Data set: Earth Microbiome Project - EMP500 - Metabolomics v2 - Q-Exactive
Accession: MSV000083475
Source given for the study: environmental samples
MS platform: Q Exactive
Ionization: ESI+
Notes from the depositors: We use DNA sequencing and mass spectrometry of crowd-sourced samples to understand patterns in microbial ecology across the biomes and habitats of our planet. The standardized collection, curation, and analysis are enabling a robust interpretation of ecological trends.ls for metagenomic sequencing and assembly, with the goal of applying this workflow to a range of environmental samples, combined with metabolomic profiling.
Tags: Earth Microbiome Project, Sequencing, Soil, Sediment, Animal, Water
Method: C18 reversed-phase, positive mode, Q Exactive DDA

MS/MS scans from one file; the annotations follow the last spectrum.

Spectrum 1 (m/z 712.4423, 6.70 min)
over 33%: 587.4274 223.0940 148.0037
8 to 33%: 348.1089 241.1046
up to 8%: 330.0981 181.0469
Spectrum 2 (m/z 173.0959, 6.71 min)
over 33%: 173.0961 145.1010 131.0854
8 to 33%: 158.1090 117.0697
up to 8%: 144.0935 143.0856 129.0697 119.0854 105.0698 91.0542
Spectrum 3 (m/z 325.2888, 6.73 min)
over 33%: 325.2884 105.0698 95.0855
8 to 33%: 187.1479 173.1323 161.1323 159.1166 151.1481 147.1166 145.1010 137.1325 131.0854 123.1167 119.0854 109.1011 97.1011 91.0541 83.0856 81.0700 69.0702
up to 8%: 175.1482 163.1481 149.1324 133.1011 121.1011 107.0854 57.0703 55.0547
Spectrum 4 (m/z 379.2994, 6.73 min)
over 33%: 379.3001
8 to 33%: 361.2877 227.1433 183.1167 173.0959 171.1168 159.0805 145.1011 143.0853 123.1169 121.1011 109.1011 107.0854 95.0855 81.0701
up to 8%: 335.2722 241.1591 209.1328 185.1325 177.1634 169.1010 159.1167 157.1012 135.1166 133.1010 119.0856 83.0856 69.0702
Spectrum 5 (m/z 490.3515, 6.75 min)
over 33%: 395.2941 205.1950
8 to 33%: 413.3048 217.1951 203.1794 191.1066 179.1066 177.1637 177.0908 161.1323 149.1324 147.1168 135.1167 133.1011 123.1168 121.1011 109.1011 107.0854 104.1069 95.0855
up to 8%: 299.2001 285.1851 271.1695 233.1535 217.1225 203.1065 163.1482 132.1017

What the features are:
1 (712.4423): Not annotated.
2 (173.0959): Composition C12H13O+; not identified further. Estimated probability 1.00.
Peaks:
- 91.0542: C7H7+
- 105.0698: C8H9+
- 117.0697: C9H9+
- 119.0854: C9H11+
- 129.0697: C10H9+
- 131.0854: C10H11+
- 143.0856: C11H11+
- 145.1010: C11H13+
- 173.0961: C12H13O+ (precursor)
3 (325.2888): Composition C24H37+; not identified further. Estimated probability 0.94.
Peaks:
- 55.0547: C4H7+
- 57.0703: C4H9+
- 69.0702: C5H9+
- 81.0700: C6H9+
- 83.0856: C6H11+
- 91.0541: C7H7+
- 95.0855: C7H11+
- 97.1011: C7H13+
- 105.0698: C8H9+
- 107.0854: C8H11+
- 109.1011: C8H13+
- 119.0854: C9H11+
- 131.0854: C10H11+
- 137.1325: C10H17+
- 145.1010: C11H13+
- 147.1166: C11H15+
- 149.1324: C11H17+
- 151.1481: C11H19+
- 159.1166: C12H15+
- 161.1323: C12H17+
- 163.1481: C12H19+
- 173.1323: C13H17+
- 175.1482: C13H19+
- 187.1479: C14H19+
- 325.2884: C24H37+ (precursor)
4 (379.2994): Best ion formula, uncertain: C27H39O+.
Peaks:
- 69.0702: C5H9+
- 81.0701: C6H9+
- 83.0856: C6H11+
- 95.0855: C7H11+
- 107.0854: C8H11+
- 109.1011: C8H13+
- 119.0856: C9H11+
- 143.0853: C11H11+
- 145.1011: C11H13+
- 157.1012: C12H13+
- 159.0805: C11H11O+
- 159.1167: C12H15+
- 169.1010: C13H13+
- 171.1168: C13H15+
- 173.0959: C12H13O+
- 177.1634: C13H21+
- 183.1167: C14H15+
- 185.1325: C14H17+
- 209.1328: C16H17+
- 227.1433: C16H19O+
- 241.1591: C17H21O+
- 335.2722: C25H35+
- 361.2877: C27H37+
- 379.3001: C27H39O+ (precursor)
5 (490.3515): Composition C29H48NO5+; not identified further. Estimated probability 1.00.
Peaks:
- 95.0855: C7H11+
- 107.0854: C8H11+
- 109.1011: C8H13+
- 147.1168: C11H15+
- 149.1324: C11H17+
- 161.1323: C12H17+
- 163.1482: C12H19+
- 177.0908: C11H13O2+
- 177.1637: C13H21+
- 179.1066: C11H15O2+
- 191.1066: C12H15O2+
- 203.1065: C13H15O2+
- 203.1794: C15H23+
- 205.1950: C15H25+
- 217.1225: C14H17O2+
- 217.1951: C16H25+
- 233.1535: C15H21O2+
- 271.1695: C18H23O2+
- 285.1851: C19H25O2+
- 299.2001: C20H27O2+
- 395.2941: C27H39O2+
- 413.3048: C27H41O3+
